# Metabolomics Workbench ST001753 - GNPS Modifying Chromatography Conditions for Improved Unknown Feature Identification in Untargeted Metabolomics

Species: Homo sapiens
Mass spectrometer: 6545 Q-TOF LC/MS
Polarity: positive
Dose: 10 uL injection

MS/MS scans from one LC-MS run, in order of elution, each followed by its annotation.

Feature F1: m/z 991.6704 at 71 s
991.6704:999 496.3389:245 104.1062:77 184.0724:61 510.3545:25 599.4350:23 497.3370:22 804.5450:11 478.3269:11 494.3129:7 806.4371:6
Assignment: The ion is C48H101N2O14P2+. (p = 0.99).
Annotated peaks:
104.1062 C5H14NO+
478.3269 C24H49NO6P+
991.6704 precursor

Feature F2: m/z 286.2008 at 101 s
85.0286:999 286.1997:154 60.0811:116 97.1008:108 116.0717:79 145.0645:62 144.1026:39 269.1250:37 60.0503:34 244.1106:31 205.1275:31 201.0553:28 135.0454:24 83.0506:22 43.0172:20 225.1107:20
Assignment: acylcarnitine; CAR 8:1; C15H27NO4; [M+H]+.
Annotated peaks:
60.0811 C3H10N+
85.0286 C4H5O2+
97.1008 C7H13+
145.0645 C10H9O+
286.1997 precursor

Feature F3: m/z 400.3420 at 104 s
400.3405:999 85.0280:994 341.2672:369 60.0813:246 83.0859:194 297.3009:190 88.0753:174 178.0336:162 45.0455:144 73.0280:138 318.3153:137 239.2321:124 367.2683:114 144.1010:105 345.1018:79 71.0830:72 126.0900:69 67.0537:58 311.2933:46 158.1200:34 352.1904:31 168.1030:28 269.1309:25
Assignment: Lipid: CAR 16:0 (C23H45NO4, [M+H]+).
Annotated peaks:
60.0813 C3H10N+
67.0537 C5H7+
73.0280 C3H5O2+
83.0859 C6H11+
85.0280 C4H5O2+
88.0753 C4H10NO+
144.1010 C7H14NO2+
311.2933 C20H39O2+
318.3153 C22H40N+
341.2672 C20H37O4+
400.3405 precursor

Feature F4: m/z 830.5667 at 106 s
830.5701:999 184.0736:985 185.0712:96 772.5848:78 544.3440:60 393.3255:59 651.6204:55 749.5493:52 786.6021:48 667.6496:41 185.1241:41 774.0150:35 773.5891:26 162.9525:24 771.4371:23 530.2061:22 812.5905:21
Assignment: [M+H]+ of PC 40:8, C48H80NO8P (rule-based lipid annotation).

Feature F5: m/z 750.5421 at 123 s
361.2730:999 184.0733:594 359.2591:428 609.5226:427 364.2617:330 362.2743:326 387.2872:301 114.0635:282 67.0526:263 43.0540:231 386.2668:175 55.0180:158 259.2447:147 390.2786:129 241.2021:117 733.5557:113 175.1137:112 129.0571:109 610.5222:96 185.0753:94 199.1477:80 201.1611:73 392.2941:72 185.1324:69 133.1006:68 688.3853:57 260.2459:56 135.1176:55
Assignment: The ion is C43H77NO7P+. (p = 0.99).
Annotated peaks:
43.0540 C3H7+
55.0180 C3H3O+
129.0571 C9H7N+•
133.1006 C10H13+
185.1324 C14H17+
199.1477 C15H19+
361.2730 C23H37O3+
387.2872 C25H39O3+
390.2786 C27H36NO+
392.2941 C27H38NO+
609.5226 C41H69O3+

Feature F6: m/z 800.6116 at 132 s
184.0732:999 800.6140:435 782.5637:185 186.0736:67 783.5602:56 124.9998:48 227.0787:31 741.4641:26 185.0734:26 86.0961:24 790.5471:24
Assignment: Precursor ion composition C45H87NO8P+; no structure assigned.
Annotated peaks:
124.9998 C2H6O4P+
800.6140 precursor

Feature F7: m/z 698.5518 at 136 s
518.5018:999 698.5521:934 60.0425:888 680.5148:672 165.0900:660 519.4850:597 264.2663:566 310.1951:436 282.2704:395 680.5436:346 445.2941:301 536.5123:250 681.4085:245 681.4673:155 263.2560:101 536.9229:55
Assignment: [M+H]+ of HexCer 18:1;O2/16:1, C40H75NO8 (rule-based lipid annotation).
Annotated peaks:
165.0900 C10H13O2+
680.5436 C40H74NO7+
698.5521 precursor

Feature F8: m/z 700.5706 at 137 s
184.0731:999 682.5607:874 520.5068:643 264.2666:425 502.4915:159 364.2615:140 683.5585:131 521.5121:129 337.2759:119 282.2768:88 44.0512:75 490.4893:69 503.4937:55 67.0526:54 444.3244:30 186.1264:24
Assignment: [M+H]+ of HexCer 18:1;O2/16:0, C40H77NO8 (rule-based lipid annotation).
Annotated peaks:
264.2666 C18H34N+
337.2759 C24H35N+•
364.2615 C25H34NO+
520.5068 C34H66NO2+
682.5607 C40H76NO7+
